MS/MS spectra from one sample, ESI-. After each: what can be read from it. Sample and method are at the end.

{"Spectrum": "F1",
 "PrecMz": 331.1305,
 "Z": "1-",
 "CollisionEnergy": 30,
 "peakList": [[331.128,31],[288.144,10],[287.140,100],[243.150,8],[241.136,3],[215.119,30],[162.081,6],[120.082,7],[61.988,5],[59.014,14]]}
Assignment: Best ion formula, uncertain: C17H19N2O5-. Retention 10.7 min.
Fragment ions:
m/z 59.014 C2H3O2-
m/z 120.082 C8H10N-
m/z 215.119 C13H15N2O-
m/z 243.150 C15H19N2O- (loss of C2O4)
m/z 287.140 C16H19N2O3- (loss of CO2)
m/z 331.128 C17H19N2O5- (precursor)

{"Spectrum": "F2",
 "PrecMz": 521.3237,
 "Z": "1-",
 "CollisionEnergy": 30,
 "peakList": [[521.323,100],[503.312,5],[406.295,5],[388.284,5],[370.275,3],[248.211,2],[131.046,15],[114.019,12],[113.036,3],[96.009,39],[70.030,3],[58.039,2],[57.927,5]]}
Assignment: Tentative: Asn-CA (C28H46N2O7, [M-H]-), CC(CCC(=O)NC(CC(N)=O)C(=O)O)C1CCC2C3C(O)CC4CC(O)CCC4(C)C3CC(O)C12C, or a close isomer. Retention 10.9 min.
Fragment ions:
m/z 70.030 C3H4NO-
m/z 96.009 C4H2NO2-
m/z 113.036 C4H5N2O2-
m/z 114.019 C4H4NO3-
m/z 131.046 C4H7N2O3-
m/z 370.275 C24H36NO2-
m/z 406.295 C24H40NO4-
m/z 503.312 C28H43N2O6- (loss of H2O)
m/z 521.323 C28H45N2O7- (precursor)

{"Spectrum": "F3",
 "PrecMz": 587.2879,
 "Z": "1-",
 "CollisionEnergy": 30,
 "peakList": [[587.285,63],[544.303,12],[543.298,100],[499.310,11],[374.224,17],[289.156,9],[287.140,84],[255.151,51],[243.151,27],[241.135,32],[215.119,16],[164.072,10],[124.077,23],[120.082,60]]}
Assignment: C33H39N4O6-; most likely C33H40N4O6 as [M-H]-. No structure assigned. Likely class: Tetrapyrroles and derivatives. Retention 11.0 min.
Fragment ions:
m/z 120.082 C8H10N-
m/z 124.077 C7H10NO-
m/z 164.072 C9H10NO2-
m/z 215.119 C13H15N2O-
m/z 241.135 C15H17N2O-
m/z 243.151 C15H19N2O-
m/z 255.151 C16H19N2O-
m/z 287.140 C16H19N2O3-
m/z 289.156 C16H21N2O3-
m/z 374.224 C24H28N3O-
m/z 543.298 C32H39N4O4- (loss of CO2)
m/z 587.285 C33H39N4O6- (precursor)
Possible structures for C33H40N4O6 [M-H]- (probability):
CCC1=C(C)C(C=c2[nH]c(=Cc3[nH]c(CC4NC(=O)C(C)=C4CC)c(C)c3CCC(=O)O)c(CCC(=O)O)c2C)=NC1=O: 0.26
C=CC1=C(C)C(=O)NC1Cc1[nH]c(Cc2[nH]c3c(c2C)C(=O)CC3=C2NC(C(=O)O)C(C)C2CCC(=O)O)c(CC)c1C: 0.07
CCC1=C(C)C(=O)NC1=Cc1[nH]c(Cc2[nH]c(C=C3NC(=O)C(C)=C3CC)c(CCC(=O)O)c2C)c(C)c1CCC(=O)O: 0.04
none of these: 0.63

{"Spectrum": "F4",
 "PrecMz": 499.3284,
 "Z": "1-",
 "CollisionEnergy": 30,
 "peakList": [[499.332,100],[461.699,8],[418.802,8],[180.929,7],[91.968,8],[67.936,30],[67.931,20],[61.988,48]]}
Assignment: Unassigned. Retention 10.8 min.

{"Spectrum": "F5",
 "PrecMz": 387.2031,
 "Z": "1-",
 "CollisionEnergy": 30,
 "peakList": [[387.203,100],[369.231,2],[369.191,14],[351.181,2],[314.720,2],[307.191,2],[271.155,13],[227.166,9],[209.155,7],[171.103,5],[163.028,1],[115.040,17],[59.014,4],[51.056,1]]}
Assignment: Ion formula C19H31O8-; adduct and structure open. Likely class: Fatty Acyls. Retention 10.7 min.
Fragment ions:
m/z 59.014 C2H3O2-
m/z 115.040 C5H7O3-
m/z 171.103 C9H15O3-
m/z 209.155 C13H21O2-
m/z 227.166 C13H23O3-
m/z 271.155 C14H23O5-
m/z 307.191 C18H27O4- (loss of CH4O4)
m/z 351.181 C19H27O6- (loss of 2 H2O)
m/z 369.191 C19H29O7- (loss of H2O)
m/z 387.203 C19H31O8- (precursor)

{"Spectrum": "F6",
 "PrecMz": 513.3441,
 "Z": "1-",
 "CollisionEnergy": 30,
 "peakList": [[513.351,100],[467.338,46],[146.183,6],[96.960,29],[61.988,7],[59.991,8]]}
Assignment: No annotation. Retention 10.7 min.

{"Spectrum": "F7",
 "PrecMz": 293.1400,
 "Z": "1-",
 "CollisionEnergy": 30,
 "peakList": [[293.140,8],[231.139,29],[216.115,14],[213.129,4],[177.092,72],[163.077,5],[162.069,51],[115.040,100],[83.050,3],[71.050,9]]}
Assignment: Ion formula C16H21O5-; adduct and structure open. Retention 10.9 min.
Fragment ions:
m/z 71.050 C4H7O-
m/z 115.040 C5H7O3-
m/z 162.069 C10H10O2-•
m/z 163.077 C10H11O2-
m/z 177.092 C11H13O2-
m/z 213.129 C15H17O- (loss of CH4O4)
m/z 216.115 C14H16O2-•
m/z 231.139 C15H19O2- (loss of CH2O3)
m/z 293.140 C16H21O5- (precursor)

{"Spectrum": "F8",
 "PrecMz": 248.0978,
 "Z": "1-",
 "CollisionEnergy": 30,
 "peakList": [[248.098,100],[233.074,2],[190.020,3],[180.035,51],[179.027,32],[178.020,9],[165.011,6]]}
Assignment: C11H14N5S-; most likely C11H15N5S as [M-H]-. No structure assigned. Likely class: Imidazopyrimidines. Retention 10.9 min.
Fragment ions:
m/z 165.011 C5H3N5S-•
m/z 178.020 C6H4N5S- (loss of C5H10)
m/z 179.027 C6H5N5S-•
m/z 180.035 C6H6N5S- (loss of C5H8)
m/z 190.020 C7H4N5S- (loss of C4H10)
m/z 248.098 C11H14N5S- (precursor)
Possible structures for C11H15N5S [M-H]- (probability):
N-(3-methylbut-2-enyl)-2-methylsulfanyl-7H-purin-6-amine, CSc1nc(NCC=C(C)C)c2[nH]cnc2n1: 0.43
N-(3-methylbut-2-enyl)-8-methylsulfanyl-7H-purin-6-amine, CSc1nc2ncnc(NCC=C(C)C)c2[nH]1: 0.09
none of these: 0.48

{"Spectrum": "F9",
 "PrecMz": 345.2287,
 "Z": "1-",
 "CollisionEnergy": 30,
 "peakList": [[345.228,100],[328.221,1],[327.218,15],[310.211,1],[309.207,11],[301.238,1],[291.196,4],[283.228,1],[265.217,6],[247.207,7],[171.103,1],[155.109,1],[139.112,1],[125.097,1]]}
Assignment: C18H33O6-; most likely C18H34O6 as [M-H]-. No structure assigned. Likely class: Fatty Acyls. Retention 10.9 min.
Fragment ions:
m/z 125.097 C8H13O-
m/z 139.112 C9H15O-
m/z 171.103 C9H15O3-
m/z 247.207 C17H27O- (loss of CH6O5)
m/z 265.217 C17H29O2- (loss of CH4O4)
m/z 283.228 C17H31O3- (loss of CH2O3)
m/z 291.196 C18H27O3- (loss of 3 H2O)
m/z 301.238 C17H33O4- (loss of CO2)
m/z 309.207 C18H29O4- (loss of 2 H2O)
m/z 327.218 C18H31O5- (loss of H2O)
m/z 345.228 C18H33O6- (precursor)
Possible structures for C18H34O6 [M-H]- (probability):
Phloionic acid, O=C(O)CCCCCCCC(O)C(O)CCCCCCCC(=O)O: 0.30
O=C(O)CCCCCCCCC(O)C(O)CCCCCCC(=O)O (in silico): 0.03
none of these: 0.67

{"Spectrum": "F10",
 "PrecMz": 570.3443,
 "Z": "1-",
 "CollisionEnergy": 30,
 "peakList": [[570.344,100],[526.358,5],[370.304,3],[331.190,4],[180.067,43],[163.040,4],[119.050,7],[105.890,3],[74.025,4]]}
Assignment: [M-H]- of C33H49NO7: Tyr-CA, CC(CCC(=O)NC(Cc1ccc(O)cc1)C(=O)O)C1CCC2C3C(O)CC4CC(O)CCC4(C)C3CC(O)C12C, or an isomer much like it. Likely class: Steroids and steroid derivatives. Retention 10.7 min.
Fragment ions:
m/z 74.025 C2H4NO2-
m/z 119.050 C8H7O-
m/z 163.040 C9H7O3-
m/z 180.067 C9H10NO3-
m/z 570.344 C33H48NO7- (precursor)
Possible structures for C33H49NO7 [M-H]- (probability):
Tyr-CA, CC(CCC(=O)NC(Cc1ccc(O)cc1)C(=O)O)C1CCC2C3C(O)CC4CC(O)CCC4(C)C3CC(O)C12C: 0.10
CC(CCC(=O)NC(Cc1ccc(O)cc1)C(=O)O)C1C(O)CC2C3C(O)CC4CC(O)CCC4(C)C3CCC21C (in silico): 0.03
none of these: 0.87

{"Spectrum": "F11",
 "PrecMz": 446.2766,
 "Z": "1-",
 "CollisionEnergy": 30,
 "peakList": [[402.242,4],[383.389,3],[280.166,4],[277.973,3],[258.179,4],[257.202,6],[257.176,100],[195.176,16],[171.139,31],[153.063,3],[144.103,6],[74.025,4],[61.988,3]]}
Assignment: Best ion formula, uncertain: C22H40NO8-. Likely class: Fatty Acyls. Retention 10.9 min.
Fragment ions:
m/z 144.103 C7H14NO2-
m/z 171.139 C10H19O2-
m/z 195.176 C13H23O-
m/z 257.176 C14H25O4-

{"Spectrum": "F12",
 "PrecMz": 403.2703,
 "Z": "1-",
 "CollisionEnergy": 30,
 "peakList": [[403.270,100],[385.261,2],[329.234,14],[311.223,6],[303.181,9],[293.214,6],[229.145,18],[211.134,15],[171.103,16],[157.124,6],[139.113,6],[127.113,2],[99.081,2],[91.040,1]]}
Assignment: Ion formula C21H39O7-; adduct and structure open. Likely class: Fatty Acyls. Retention 10.9 min.
Fragment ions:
m/z 91.040 C3H7O3-
m/z 99.081 C6H11O-
m/z 127.113 C8H15O-
m/z 139.113 C9H15O-
m/z 157.124 C9H17O2-
m/z 171.103 C9H15O3-
m/z 211.134 C12H19O3-
m/z 229.145 C12H21O4-
m/z 303.181 C15H27O6-
m/z 311.223 C18H31O4- (loss of C3H8O3)
m/z 329.234 C18H33O5- (loss of C3H6O2)
m/z 385.261 C21H37O6- (loss of H2O)
m/z 403.270 C21H39O7- (precursor)

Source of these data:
Instrument: Thermo Scientific Q Exactive Plus
